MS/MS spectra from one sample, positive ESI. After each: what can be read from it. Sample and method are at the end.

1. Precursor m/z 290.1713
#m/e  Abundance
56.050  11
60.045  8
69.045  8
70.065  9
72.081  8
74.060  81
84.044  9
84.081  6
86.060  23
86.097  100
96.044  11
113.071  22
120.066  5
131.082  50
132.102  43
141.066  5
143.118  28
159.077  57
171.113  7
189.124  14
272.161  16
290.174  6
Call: Likely formula C12H23N3O5 ([M+H]+, ion C12H24N3O5+). Class: Carboxylic acids and derivatives. Confidence 0.98. RT = 74 s.
Peak formulas, by exact mass: 56.050: C3H6N+; 60.045: C2H6NO+; 69.045: C3H5N2+; 70.065: C4H8N+; 72.081: C4H10N+; 74.060: C3H8NO+; 84.044: C4H6NO+; 84.081: C5H10N+; 86.060: C4H8NO+; 86.097: C5H12N+; 96.044: C5H6NO+; 113.071: C5H9N2O+; 120.066: C4H10NO3+; 131.082: C5H11N2O2+; 132.102: C6H14NO2+; 141.066: C6H9N2O2+; 143.118: C7H15N2O+; 159.077: C6H11N2O3+; 171.113: C8H15N2O2+; 189.124: C8H17N2O3+; 272.161: C12H22N3O4+; 290.174: C12H24N3O5+ (precursor)
Ranked candidates for C12H23N3O5 [M+H]+: 29% Thr-Gly-Leu, CC(C)CC(NC(=O)CNC(=O)C(N)C(C)O)C(=O)O; 13% Thr-Gly-Ile, CCC(C)C(NC(=O)CNC(=O)C(N)C(C)O)C(=O)O; 58% other

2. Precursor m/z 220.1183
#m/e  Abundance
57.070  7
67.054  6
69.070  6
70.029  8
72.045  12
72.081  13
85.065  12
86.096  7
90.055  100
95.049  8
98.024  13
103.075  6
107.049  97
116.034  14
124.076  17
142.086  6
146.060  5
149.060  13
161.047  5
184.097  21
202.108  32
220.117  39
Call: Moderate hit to pantothenic acid, CC(C)(CO)C(O)C(=O)NCCC(=O)O; C9H17NO5 as [M+H]+. The formula is firmer than the structure. Belongs to Organooxygen compounds. RT = 74 s.
Peak formulas, by exact mass: 57.070: C4H9+; 67.054: C5H7+; 69.070: C5H9+; 70.029: C3H4NO+; 72.045: C3H6NO+; 85.065: C5H9O+; 86.096: C5H12N+; 90.055: C3H8NO2+; 95.049: C6H7O+; 98.024: C4H4NO2+; 103.075: C5H11O2+; 116.034: C4H6NO3+; 124.076: C7H10NO+; 142.086: C7H12NO2+; 184.097: C9H14NO3+; 202.108: C9H16NO4+; 220.117: C9H18NO5+ (precursor)

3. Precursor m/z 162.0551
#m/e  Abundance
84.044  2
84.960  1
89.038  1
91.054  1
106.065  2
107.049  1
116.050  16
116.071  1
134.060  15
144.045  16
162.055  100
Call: The ion is C9H8NO2+. Class: Quinolines and derivatives. Confidence 1.00. RT = 74 s.
Peak formulas, by exact mass: 89.038: C7H5+; 91.054: C7H7+; 106.065: C7H8N+; 107.049: C7H7O+; 116.050: C8H6N+; 134.060: C8H8NO+; 144.045: C9H6NO+; 162.055: C9H8NO2+ (precursor)

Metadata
Source: Mus musculus
Instrument: Q Exactive
Study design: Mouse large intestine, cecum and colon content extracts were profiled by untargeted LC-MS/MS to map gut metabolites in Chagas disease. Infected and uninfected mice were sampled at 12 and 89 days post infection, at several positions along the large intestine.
Material: colon contents
Treatment: uninfected control
Method: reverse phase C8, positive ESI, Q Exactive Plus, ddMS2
Time: 12 days post infection
Data set: Mice GIMap Large-Intestine Positive
Repository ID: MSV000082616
